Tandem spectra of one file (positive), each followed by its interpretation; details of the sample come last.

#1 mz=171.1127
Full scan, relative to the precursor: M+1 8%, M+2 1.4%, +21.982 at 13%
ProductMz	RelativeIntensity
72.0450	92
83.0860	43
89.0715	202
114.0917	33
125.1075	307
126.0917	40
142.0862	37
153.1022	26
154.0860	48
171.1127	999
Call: Composition C8H15N2O2+; not identified further. Observed at 14.8 min. Energy setting: 35.
Candidates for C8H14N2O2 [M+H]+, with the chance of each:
  1,5-diazecane-2,6-dione, O=C1CCCCNC(=O)CCN1 0.10
  other 0.90
Peak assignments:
  72.0450 C3H6NO+ (C5H9NO lost)
  83.0860 C6H11+ (C2H4N2O2 lost)
  89.0715 C3H9N2O+ (C5H6O lost)
  114.0917 C6H12NO+ (C2H3NO lost)
  125.1075 C7H13N2+ (CH2O2 lost)
  126.0917 C7H12NO+ (CH3NO lost)
  142.0862 C7H12NO2+ (CH3N lost)
  153.1022 C8H13N2O+ (H2O lost)
  154.0860 C8H12NO2+ (NH3 lost)
  171.1127 precursor

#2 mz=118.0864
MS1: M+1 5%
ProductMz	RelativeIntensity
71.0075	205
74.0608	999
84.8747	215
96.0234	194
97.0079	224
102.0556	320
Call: Composition C5H12NO2+; not identified further. Observed at 14.9 min. Energy setting: 35.
Peak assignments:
  74.0608 C3H8NO+ (C2H4O lost)
  102.0556 C4H8NO2+ (CH4 lost)

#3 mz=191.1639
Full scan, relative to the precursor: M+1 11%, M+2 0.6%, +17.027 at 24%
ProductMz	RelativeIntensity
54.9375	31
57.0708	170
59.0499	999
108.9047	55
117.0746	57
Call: Likely formula C10H22O3 ([M+H]+, ion C10H23O3+). Likely class: Organooxygen compounds. Observed at 14.6 min. Energy setting: 35.
Candidates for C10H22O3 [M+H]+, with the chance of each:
  1-(1-butoxypropan-2-yloxy)propan-2-ol, CCCCOCC(C)OCC(C)O 0.19
  2-(2-butoxypropoxy)propan-1-ol, CCCCOC(C)COC(C)CO 0.03
  other 0.78
Peak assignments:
  57.0708 C4H9+ (C6H14O3 lost)
  59.0499 C3H7O+ (C7H16O2 lost)

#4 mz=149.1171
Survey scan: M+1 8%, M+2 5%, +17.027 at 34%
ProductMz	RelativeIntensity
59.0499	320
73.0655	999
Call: Composition C7H17O3+; not identified further. Likely class: Organooxygen compounds. Observed at 15.0 min. Energy setting: 35.
Peak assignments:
  59.0499 C3H7O+ (C4H10O2 lost)
  73.0655 C4H9O+ (C3H8O2 lost)

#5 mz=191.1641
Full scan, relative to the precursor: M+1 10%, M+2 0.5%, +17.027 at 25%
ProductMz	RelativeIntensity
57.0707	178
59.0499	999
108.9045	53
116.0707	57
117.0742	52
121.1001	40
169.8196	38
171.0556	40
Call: Likely formula C10H22O3 ([M+H]+, ion C10H23O3+). Likely class: Organooxygen compounds. Observed at 15.0 min. Energy setting: 35.
Candidates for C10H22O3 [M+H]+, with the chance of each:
  1-(1-butoxypropan-2-yloxy)propan-2-ol, CCCCOCC(C)OCC(C)O 0.19
  2-(2-butoxypropoxy)propan-1-ol, CCCCOC(C)COC(C)CO 0.03
  other 0.78
Peak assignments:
  57.0707 C4H9+ (C6H14O3 lost)
  59.0499 C3H7O+ (C7H16O2 lost)

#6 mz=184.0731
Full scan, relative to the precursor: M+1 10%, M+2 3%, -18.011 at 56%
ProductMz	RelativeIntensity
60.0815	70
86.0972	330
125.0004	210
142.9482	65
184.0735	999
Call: Phosphocholine, C[N+](C)(C)CCOP(=O)([O-])O; C5H15NO4P, [M]+. No standard was run. Observed at 14.6 min. Energy setting: 35.
Candidates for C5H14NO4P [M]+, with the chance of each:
  Phosphocholine, C[N+](C)(C)CCOP(=O)([O-])O 0.95
  other 0.05
Peak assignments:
  60.0815 C3H10N+ protonated trimethylamine
  86.0972 C5H12N+ (H3PO4 lost)
  125.0004 C2H6O4P+ (C3H9N lost)
  184.0735 precursor

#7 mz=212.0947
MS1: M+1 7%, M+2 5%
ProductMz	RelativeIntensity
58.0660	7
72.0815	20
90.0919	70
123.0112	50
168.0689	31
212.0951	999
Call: Composition C7H18NO4S+; not identified further. Likely class: Organic sulfonic acids and derivatives. Observed at 14.7 min. Energy setting: 35.
Peak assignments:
  58.0660 C3H8N+ (C4H10O4S lost)
  72.0815 C4H10N+ (C3H8O4S lost)
  90.0919 C4H12NO+ (C3H6O3S lost)
  123.0112 C3H7O3S+ (C4H11NO lost)
  168.0689 C5H14NO3S+ (C2H4O lost)
  212.0951 precursor

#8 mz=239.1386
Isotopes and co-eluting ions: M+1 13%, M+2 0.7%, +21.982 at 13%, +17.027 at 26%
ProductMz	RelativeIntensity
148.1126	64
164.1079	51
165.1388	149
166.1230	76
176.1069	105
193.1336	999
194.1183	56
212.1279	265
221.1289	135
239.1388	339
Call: Composition C12H19N2O3+; not identified further. Likely class: Carboxylic acids and derivatives. Observed at 14.6 min. Energy setting: 35.
Candidates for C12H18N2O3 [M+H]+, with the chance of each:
  O=C(O)C1C2CNCC(C2)C2CCCC(=O)N21 0.04
  2-amino-6-(2-formyl-5-methylpyrrol-1-yl)hexanoic acid, Cc1ccc(C=O)n1CCCCC(N)C(=O)O (in silico) 0.04
  O=C(O)C1CC2(CN1)CC1(CCCC1)NC2=O 0.03
  other 0.89
Peak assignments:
  148.1126 C10H14N+ (C2H5NO3 lost)
  164.1079 C10H14NO+ (C2H5NO2 lost)
  165.1388 C10H17N2+ (C2H2O3 lost)
  166.1230 C10H16NO+ (C2H3NO2 lost)
  176.1069 C11H14NO+ (CH5NO2 lost)
  193.1336 C11H17N2O+ (CH2O2 lost)
  194.1183 C11H16NO2+ (CH3NO lost)
  212.1279 C11H18NO3+ (HCN lost)
  221.1289 C12H17N2O2+ (H2O lost)
  239.1388 precursor

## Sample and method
Source: Mus musculus
Mass spectrometer: Thermo Q Exactive Orbitrap
Study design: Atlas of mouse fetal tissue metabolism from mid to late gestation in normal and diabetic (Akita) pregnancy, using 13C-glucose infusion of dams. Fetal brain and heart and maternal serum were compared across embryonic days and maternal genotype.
Health: diabetic pregnancy (hyperglycemic)
Treatment: 13C-glucose infusion of dam for 3 hours
Time: embryonic day 18
Genotype: Akita diabetic dam
Material: fetal brain
Data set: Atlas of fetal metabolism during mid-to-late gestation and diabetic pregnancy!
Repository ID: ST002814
